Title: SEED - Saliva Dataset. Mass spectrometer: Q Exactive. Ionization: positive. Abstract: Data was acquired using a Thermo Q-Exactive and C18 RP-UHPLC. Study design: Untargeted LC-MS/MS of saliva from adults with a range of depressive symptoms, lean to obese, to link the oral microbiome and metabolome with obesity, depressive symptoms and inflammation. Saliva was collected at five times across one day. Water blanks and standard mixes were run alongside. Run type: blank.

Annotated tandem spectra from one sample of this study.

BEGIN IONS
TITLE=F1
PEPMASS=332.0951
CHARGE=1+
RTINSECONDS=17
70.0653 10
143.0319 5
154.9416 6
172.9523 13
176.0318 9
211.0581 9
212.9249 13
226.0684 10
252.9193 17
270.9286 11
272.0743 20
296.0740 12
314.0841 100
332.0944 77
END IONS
Likely formula C11H19NO9 ([M+Na]+, ion C11H19NNaO9+).
Peak assignments: 70.0653 C4H8N+; 143.0319 C4H8NaO4+; 211.0581 C8H12NaO5+; 226.0684 C8H13NNaO5+; 272.0743 C9H15NNaO7+ (C2H4O2 lost); 314.0841 C11H17NNaO8+ (H2O lost); 332.0944 precursor
Structure candidates for C11H19NO9 [M+Na]+, most likely first: N-acetylneuraminate, CC(=O)NC1C(O)CC(O)(C(=O)O)OC1C(O)C(O)CO, p=25%; CC(=O)N(O)C1C(O)CC(O)(C(=O)O)OC1CC(O)CO, p=7%; CC(=O)NC(O)(CC(=O)C(=O)O)CC(O)C(O)C(O)CO, p=5%; CC(=O)NC1C(O)CC(O)(C(=O)O)OC(C(O)CO)C1O, p=5%; none of these, p=58%

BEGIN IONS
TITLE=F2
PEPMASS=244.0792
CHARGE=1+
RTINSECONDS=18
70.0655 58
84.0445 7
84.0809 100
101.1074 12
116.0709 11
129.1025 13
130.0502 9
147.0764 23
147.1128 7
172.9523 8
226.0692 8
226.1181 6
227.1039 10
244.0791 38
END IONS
Likely formula C8H15NO6 ([M+Na]+, ion C8H15NNaO6+).
Peak assignments: 70.0655 C4H8N+; 84.0445 C4H6NO+; 84.0809 C5H10N+; 116.0709 C5H10NO2+; 130.0502 C5H8NO3+; 226.0692 C8H13NNaO5+ (H2O lost); 244.0791 precursor

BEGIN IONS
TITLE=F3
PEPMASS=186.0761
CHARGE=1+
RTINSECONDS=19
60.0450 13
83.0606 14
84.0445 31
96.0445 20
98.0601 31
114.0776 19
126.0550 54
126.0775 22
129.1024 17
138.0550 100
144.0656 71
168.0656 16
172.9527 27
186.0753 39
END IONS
Ion formula C8H12NO4+; adduct and structure open.
Peak assignments: 60.0450 C2H6NO+; 84.0445 C4H6NO+; 96.0445 C5H6NO+ (C3H6O3 lost); 98.0601 C5H8NO+ (C3H4O3 lost); 126.0550 C6H8NO2+ (C2H4O2 lost); 138.0550 C7H8NO2+ (CH4O2 lost); 144.0656 C6H10NO3+ (C2H2O lost); 168.0656 C8H10NO3+ (H2O lost); 186.0753 precursor

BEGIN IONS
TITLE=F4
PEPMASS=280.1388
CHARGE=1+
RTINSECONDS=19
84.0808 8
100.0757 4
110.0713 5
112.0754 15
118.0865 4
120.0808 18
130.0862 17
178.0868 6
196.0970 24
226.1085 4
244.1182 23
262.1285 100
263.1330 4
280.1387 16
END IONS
Likely formula C11H21NO7 ([M+H]+, ion C11H22NO7+). Likely class: Carboxylic acids and derivatives.
Peak assignments: 84.0808 C5H10N+; 112.0754 C6H10NO+; 118.0865 C5H12NO2+; 120.0808 C8H10N+; 130.0862 C6H12NO2+; 178.0868 C10H12NO2+; 196.0970 C10H14NO3+ (CH8O4 lost); 244.1182 C11H18NO5+ (2 H2O lost); 262.1285 C11H20NO6+ (H2O lost); 280.1387 precursor
Structure candidates for C11H21NO7 [M+H]+, most likely first: CC(C)C(NCC(=O)C(O)C(O)C(O)CO)C(=O)O, p=10%; N-(1-Deoxy-1-fructosyl)valine, CC(C)C(NCC1(O)OC(CO)C(O)C1O)C(=O)O, p=8%; N-(1-deoxy-fructopyranos-1-yl)-valine betaine, CC(C)C(NCC1(O)OCC(O)C(O)C1O)C(=O)O, p=8%; none of these, p=74%

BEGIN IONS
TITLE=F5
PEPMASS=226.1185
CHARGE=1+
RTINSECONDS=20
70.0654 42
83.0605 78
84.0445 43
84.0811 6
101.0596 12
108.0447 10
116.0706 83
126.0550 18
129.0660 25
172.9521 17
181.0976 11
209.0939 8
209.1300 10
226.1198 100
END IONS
Likely formula C10H15N3O3 ([M+H]+, ion C10H16N3O3+). Likely class: Carboxylic acids and derivatives.
Peak assignments: 70.0654 C4H8N+; 83.0605 C4H7N2+; 84.0445 C4H6NO+; 84.0811 C5H10N+; 101.0596 C5H9O2+; 108.0447 C6H6NO+; 116.0706 C5H10NO2+; 126.0550 C6H8NO2+; 129.0660 C5H9N2O2+ (C5H7NO lost); 181.0976 C9H13N2O2+ (CH3NO lost); 226.1198 precursor
Structure candidates, most likely first: NC1=NC(C(=O)N2CCCC2C(=O)O)CC1 as [M+H]+ (in silico), p=12%; glutaminylproline, NC(=O)CCC(N)C(=O)N1CCCC1C(=O)O as [M+H-H2O]+, p=11%; N#CCCC(N)C(=O)N1CCCC1C(=O)O as [M+H]+ (in silico), p=5%; none of these, p=72%

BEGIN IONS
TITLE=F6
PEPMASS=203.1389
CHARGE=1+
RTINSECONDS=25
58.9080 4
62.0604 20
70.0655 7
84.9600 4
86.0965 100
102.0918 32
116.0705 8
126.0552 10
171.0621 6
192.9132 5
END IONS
Ion formula C9H19N2O3+; adduct and structure open.
Peak assignments: 62.0604 C2H8NO+; 70.0655 C4H8N+; 86.0965 C5H12N+; 102.0918 C5H12NO+; 116.0705 C5H10NO2+ (C4H9NO lost); 126.0552 C6H8NO2+ (C3H11NO lost)

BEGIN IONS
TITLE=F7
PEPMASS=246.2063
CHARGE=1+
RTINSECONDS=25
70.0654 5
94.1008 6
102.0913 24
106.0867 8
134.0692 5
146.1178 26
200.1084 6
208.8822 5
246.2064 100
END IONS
Likely formula C13H27NO3 ([M+H]+, ion C13H28NO3+).
Peak assignments: 70.0654 C4H8N+; 102.0913 C5H12NO+; 106.0867 C4H12NO2+; 146.1178 C7H16NO2+; 246.2064 precursor
Structure candidates for C13H27NO3 [M+H]+, most likely first: CC1(C)CC(O)CC(C)(C)N1CCOCCO (in silico), p=18%; CC1(C)CC(OCCO)CC(C)(C)N1CCO, p=5%; CC(C)(O)CON1C(C)(C)CC(O)CC1(C)C, p=3%; none of these, p=74%

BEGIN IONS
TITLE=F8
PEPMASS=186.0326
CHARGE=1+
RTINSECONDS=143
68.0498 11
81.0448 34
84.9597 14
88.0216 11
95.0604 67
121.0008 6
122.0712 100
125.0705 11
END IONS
Ion formula C6H8N3O2S+; adduct and structure open.
Peak assignments: 68.0498 C4H6N+; 81.0448 C4H5N2+; 88.0216 C3H6NS+ (C3H2N2O2 lost); 95.0604 C5H7N2+ (CHNO2S lost); 122.0712 C6H8N3+ (O2S lost)

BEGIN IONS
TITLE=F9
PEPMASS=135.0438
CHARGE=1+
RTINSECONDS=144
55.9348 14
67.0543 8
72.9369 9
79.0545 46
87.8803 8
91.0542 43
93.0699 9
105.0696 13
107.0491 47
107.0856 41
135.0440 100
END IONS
Ion formula C8H7O2+; adduct and structure open.
Peak assignments: 79.0545 C6H7+ (C2O2 lost); 91.0542 C7H7+ (CO2 lost); 107.0491 C7H7O+ (CO lost); 135.0440 precursor
Structure candidates, most likely first: Phthalide, O=C1OCc2ccccc21 as [M+H]+, p=22%; Mandelic acid, O=C(O)C(O)c1ccccc1 as [M+H-H2O]+, p=4%; Phthalaldehyde, O=Cc1ccccc1C=O as [M+H]+, p=3%; none of these, p=71%

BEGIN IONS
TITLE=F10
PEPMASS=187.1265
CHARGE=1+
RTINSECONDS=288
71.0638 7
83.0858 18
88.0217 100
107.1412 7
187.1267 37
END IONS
Likely formula C9H18N2S ([M+H]+, ion C9H19N2S+).
Peak assignments: 83.0858 C6H11+; 88.0217 C3H6NS+ (C6H13N lost); 187.1267 precursor
Structure candidates for C9H18N2S [M+H]+, most likely first: 3-butyl-2,3,6,7-tetrahydro-1,4-thiazepin-5-amine, CCCCC1CSCCC(N)=N1, p=14%; 3-(2-methylpropyl)-2,3,6,7-tetrahydro-1,4-thiazepin-5-amine, CC(C)CC1CSCCC(N)=N1, p=5%; none of these, p=81%

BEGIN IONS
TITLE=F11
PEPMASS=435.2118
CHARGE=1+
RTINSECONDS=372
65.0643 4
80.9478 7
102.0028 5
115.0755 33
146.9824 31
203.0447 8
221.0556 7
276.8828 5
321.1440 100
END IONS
Likely formula C18H37O8P ([M+Na]+, ion C18H37NaO8P+). Likely class: Organic phosphoric acids and derivatives.
Peak assignments: 115.0755 C6H11O2+; 146.9824 C2H5NaO4P+; 203.0447 C6H13NaO4P+; 221.0556 C6H15NaO5P+; 321.1440 C12H27NaO6P+
Structure candidates for C18H37O8P [M+Na]+, most likely first: bis(2-butoxyethyl) 2-(4-oxobutoxy)ethyl phosphate, CCCCOCCOP(=O)(OCCOCCCC)OCCOCCCC=O, p=11%; CCCCOCCOP(=O)(OCCOCCCC)OCCOC(=O)CCC (in silico), p=8%; CCCCOCCOP(=O)(OCCOCCCC)OCCOC(=O)C(C)C (in silico), p=3%; none of these, p=78%

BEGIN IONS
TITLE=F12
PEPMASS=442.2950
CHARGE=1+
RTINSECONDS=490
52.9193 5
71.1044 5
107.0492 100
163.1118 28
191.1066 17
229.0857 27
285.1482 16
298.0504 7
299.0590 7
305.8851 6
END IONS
Likely formula C27H36O4 ([M+NH4]+, ion C27H40NO4+). Likely class: Benzene and substituted derivatives.
Peak assignments: 107.0492 C7H7O+; 163.1118 C11H15O+; 191.1066 C12H15O2+; 229.0857 C14H13O3+; 285.1482 C18H21O3+

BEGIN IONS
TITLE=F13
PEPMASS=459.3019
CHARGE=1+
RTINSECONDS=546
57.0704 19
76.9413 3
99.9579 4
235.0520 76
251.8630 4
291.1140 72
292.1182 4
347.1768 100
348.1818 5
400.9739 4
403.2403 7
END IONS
Likely formula C28H43O3P ([M+H]+, ion C28H44O3P+). Likely class: Benzene and substituted derivatives.
Peak assignments: 57.0704 C4H9+; 235.0520 C12H12O3P+; 291.1140 C16H20O3P+; 347.1768 C20H28O3P+; 403.2403 C24H36O3P+ (C4H8 lost)
Structure candidates for C28H43O3P [M+H]+, most likely first: bis(2,4-ditert-butylphenyl) hydrogen phosphite, CC(C)(C)c1ccc(OP(O)Oc2ccc(C(C)(C)C)cc2C(C)(C)C)c(C(C)(C)C)c1, p=49%; bis(3,5-ditert-butylphenyl) hydrogen phosphite, CC(C)(C)c1cc(OP(O)Oc2cc(C(C)(C)C)cc(C(C)(C)C)c2)cc(C(C)(C)C)c1, p=3%; bis(3,4-ditert-butylphenyl) hydrogen phosphite, CC(C)(C)c1ccc(OP(O)Oc2ccc(C(C)(C)C)c(C(C)(C)C)c2)cc1C(C)(C)C, p=3%; none of these, p=45%

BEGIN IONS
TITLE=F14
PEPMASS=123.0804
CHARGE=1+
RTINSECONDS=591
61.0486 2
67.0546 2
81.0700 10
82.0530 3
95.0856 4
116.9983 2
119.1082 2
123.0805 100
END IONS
Likely formula C8H10O ([M+H]+, ion C8H11O+).
Peak assignments: 67.0546 C5H7+ (C3H4O lost); 81.0700 C6H9+ (C2H2O lost); 95.0856 C7H11+ (CO lost); 123.0805 precursor
Structure candidates for C8H10O [M+H]+, most likely first: 4-Ethylphenol, CCc1ccc(O)cc1, p=17%; 2-Phenylethanol, OCCc1ccccc1, p=4%; 2-Ethylphenol, CCc1ccccc1O, p=3%; 2-Methylbenzyl alcohol, Cc1ccccc1CO, p=3%; none of these, p=73%
